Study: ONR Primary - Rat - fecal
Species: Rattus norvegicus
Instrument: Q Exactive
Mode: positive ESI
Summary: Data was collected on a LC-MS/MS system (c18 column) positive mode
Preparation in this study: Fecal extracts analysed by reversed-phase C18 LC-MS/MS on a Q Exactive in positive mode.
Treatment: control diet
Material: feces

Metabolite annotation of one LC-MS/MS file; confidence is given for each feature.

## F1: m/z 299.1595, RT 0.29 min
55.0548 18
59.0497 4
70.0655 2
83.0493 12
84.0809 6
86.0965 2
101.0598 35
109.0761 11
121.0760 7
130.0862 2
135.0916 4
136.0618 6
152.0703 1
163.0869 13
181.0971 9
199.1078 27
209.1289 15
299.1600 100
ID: Tentative composition C14H23N2O5+. Another ion of the same compound would help confirm this.

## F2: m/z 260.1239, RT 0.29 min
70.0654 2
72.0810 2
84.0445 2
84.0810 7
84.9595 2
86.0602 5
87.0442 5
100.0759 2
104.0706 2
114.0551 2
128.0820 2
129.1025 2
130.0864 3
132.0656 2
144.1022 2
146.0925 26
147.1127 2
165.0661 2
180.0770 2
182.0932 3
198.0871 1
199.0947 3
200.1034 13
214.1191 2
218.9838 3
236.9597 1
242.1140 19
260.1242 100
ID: Ion formula C10H18N3O5+; adduct and structure open.

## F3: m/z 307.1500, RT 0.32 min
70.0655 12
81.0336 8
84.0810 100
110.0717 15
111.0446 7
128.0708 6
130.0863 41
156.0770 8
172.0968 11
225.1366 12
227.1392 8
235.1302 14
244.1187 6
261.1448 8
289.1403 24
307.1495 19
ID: C12H23N2O7+; most likely C12H22N2O7 as [M+H]+. No structure assigned. Likely class: Carboxylic acids and derivatives.

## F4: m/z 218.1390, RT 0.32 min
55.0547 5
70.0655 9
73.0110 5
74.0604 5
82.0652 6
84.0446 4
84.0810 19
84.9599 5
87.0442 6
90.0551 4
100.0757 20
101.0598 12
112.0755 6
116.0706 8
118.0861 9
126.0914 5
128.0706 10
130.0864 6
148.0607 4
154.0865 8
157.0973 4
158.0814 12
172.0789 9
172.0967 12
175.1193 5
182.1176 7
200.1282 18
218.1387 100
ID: Tentative composition C10H20NO4+.

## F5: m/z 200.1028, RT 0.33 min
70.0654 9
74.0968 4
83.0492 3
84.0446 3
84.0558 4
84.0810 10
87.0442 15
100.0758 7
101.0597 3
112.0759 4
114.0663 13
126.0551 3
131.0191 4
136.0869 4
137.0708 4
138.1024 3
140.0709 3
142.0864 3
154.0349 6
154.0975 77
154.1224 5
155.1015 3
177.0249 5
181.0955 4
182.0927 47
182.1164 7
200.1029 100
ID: Ion formula C8H14N3O3+; adduct and structure open.

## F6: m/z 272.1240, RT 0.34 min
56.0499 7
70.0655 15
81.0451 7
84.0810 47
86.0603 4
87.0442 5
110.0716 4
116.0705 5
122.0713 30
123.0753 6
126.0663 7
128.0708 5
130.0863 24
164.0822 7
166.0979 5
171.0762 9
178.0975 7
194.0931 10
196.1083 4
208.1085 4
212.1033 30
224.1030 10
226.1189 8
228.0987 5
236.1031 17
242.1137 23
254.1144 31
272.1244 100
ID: Ion formula C11H18N3O5+; adduct and structure open.

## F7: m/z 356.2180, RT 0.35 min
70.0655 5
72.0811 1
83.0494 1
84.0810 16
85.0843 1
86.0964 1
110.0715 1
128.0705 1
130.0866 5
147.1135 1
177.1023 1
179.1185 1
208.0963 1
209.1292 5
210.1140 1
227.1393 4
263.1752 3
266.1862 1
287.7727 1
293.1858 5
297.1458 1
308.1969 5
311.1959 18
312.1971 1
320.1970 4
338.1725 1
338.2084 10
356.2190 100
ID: C17H30N3O5+; most likely C17H29N3O5 as [M+H]+. No structure assigned. Likely class: Carboxylic acids and derivatives.
Candidates for C17H29N3O5 [M+H]+, with the chance of each: NC(CCCCN=C1CNCC(CC=CCC(=O)O)C1CO)C(=O)O (in silico), p=0.15; not listed, p=0.85

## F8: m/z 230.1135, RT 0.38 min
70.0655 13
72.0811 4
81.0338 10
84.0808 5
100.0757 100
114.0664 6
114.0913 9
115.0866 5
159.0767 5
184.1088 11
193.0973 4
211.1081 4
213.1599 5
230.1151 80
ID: Ion formula C9H16N3O4+; adduct and structure open.

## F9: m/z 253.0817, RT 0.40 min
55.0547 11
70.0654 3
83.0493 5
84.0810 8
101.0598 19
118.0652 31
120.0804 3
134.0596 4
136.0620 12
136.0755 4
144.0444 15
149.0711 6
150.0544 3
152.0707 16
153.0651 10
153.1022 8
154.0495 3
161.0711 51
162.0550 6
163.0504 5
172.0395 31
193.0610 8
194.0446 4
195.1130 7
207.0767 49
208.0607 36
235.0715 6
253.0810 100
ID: C11H13N2O5+; most likely C11H12N2O5 as [M+H]+. No structure assigned.
Candidates for C11H12N2O5 [M+H]+, with the chance of each: 2-[(2-aminobenzoyl)amino]butanedioic acid, Nc1ccccc1C(=O)NC(CC(=O)O)C(=O)O, p=0.10; not listed, p=0.90

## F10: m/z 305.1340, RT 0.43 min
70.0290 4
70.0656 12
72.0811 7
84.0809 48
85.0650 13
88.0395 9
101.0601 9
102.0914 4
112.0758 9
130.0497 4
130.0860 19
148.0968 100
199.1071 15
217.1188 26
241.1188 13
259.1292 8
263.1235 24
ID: C12H21N2O7+; most likely C12H20N2O7 as [M+H]+. No structure assigned.

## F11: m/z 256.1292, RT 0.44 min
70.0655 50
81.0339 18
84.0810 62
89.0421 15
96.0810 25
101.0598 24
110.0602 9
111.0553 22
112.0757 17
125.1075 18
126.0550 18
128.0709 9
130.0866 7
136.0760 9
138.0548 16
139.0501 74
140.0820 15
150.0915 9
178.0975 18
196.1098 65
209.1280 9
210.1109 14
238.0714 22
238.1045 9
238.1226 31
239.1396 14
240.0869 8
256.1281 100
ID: Tentative composition C11H18N3O4+.

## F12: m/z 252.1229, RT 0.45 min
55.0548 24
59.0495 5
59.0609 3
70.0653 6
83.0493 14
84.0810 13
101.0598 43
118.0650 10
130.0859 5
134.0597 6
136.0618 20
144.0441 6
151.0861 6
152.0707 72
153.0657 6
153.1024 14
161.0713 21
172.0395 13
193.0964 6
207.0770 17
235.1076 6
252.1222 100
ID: Ion formula C13H18NO4+; adduct and structure open.
